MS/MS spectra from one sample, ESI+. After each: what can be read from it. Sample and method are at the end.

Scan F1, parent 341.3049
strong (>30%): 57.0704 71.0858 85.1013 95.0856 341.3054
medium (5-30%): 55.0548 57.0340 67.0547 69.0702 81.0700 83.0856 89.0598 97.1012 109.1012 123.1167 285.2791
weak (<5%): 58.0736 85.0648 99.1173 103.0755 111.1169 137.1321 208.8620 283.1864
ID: The ion is C21H41O3+. RT 677 s.
Peak assignments: 341.3054 C21H41O3+ precursor; 285.2791 C18H37O2+ (C3H4O lost); 123.1167 C9H15+; 109.1012 C8H13+; 103.0755 C5H11O2+; 97.1012 C7H13+; 95.0856 C7H11+; 85.1013 C6H13+; 83.0856 C6H11+; 81.0700 C6H9+; 71.0858 C5H11+; 69.0702 C5H9+; 67.0547 C5H7+; 57.0704 C4H9+; 57.0340 C3H5O+; 55.0548 C4H7+

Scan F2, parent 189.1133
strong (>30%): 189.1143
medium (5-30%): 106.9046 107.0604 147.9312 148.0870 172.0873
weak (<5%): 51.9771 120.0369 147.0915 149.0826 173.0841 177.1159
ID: The ion is C10H13N4+. May be an in-source fragment. RT 703 s.
Peak assignments: 189.1143 C10H13N4+ precursor; 172.0873 C10H10N3+ (NH3 lost); 149.0826 C7H9N4+ (C3H4 lost); 148.0870 C8H10N3+ (C2H3N lost); 147.0915 C9H11N2+ (CH2N2 lost); 107.0604 C6H7N2+ (C4H6N2 lost)

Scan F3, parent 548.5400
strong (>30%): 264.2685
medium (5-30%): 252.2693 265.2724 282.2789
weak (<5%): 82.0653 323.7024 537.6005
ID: Cer 18:1;O2/18:0, C36H71NO3, [M+H-H2O]+; ceramide by its class-specific fragments. Double-bond positions are not determined. RT 656 s.
Peak assignments: 282.2789 C18H36NO+; 264.2685 C18H34N+; 252.2693 C17H34N+

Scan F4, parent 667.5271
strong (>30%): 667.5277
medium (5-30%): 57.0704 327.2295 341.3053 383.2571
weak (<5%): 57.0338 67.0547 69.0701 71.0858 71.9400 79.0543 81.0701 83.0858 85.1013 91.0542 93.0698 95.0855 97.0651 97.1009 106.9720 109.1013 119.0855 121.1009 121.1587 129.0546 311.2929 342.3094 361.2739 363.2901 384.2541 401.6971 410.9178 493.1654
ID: Ion C41H72NaO5+, likely [M+Na]+ of C41H72O5; structure open. Class: Glycerolipids. RT 678 s.
Peak assignments: 667.5277 C41H72NaO5+ precursor; 383.2571 C23H36NaO3+; 363.2901 C23H39O3+; 361.2739 C23H37O3+; 341.3053 C21H41O3+; 327.2295 C20H32NaO2+; 129.0546 C6H9O3+; 121.1009 C9H13+; 119.0855 C9H11+; 109.1013 C8H13+; 97.1009 C7H13+; 97.0651 C6H9O+; 95.0855 C7H11+; 93.0698 C7H9+; 91.0542 C7H7+; 85.1013 C6H13+; 83.0858 C6H11+; 81.0701 C6H9+; 79.0543 C6H7+; 71.0858 C5H11+; 69.0701 C5H9+; 67.0547 C5H7+; 57.0704 C4H9+; 57.0338 C3H5O+

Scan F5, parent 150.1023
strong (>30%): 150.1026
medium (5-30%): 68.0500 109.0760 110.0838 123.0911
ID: The ion is C8H12N3+. RT 677 s.
Peak assignments: 150.1026 C8H12N3+ precursor; 123.0911 C7H11N2+ (HCN lost); 109.0760 C6H9N2+ (C2H3N lost); 68.0500 C4H6N+ (C4H6N2 lost)

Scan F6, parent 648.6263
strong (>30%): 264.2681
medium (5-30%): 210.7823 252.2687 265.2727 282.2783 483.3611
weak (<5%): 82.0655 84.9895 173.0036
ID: Level 3: Cer 18:1;O2/24:1 | C42H81NO3 | [M+H]+. Double-bond positions are not determined. RT 703 s.
Peak assignments: 282.2783 C18H36NO+; 264.2681 C18H34N+; 252.2687 C17H34N+; 82.0655 C5H8N+

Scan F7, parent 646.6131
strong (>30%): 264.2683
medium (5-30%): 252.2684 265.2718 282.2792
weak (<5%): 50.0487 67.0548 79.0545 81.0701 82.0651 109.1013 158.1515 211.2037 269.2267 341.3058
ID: [M+H]+ of Cer 18:1;O2/24:2, C42H79NO3 (rule-based lipid annotation). Double-bond positions are not determined. RT 671 s.
Peak assignments: 282.2792 C18H36NO+; 264.2683 C18H34N+; 252.2684 C17H34N+; 109.1013 C8H13+; 82.0651 C5H8N+

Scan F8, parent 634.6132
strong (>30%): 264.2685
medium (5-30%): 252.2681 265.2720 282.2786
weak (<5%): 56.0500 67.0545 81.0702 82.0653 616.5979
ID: [M+H]+ of Cer 18:1;O2/23:1, C41H79NO3 (rule-based lipid annotation). RT 704 s.
Peak assignments: 282.2786 C18H36NO+; 264.2685 C18H34N+; 252.2681 C17H34N+; 82.0653 C5H8N+

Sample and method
Organism: Mus musculus
Mass spectrometer: Q Exactive
Preparation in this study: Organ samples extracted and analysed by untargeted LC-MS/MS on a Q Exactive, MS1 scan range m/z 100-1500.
Sex: female
Material: brain
Title: ABX 3D Mouse Plates 22-28
Tags: 3DMouse
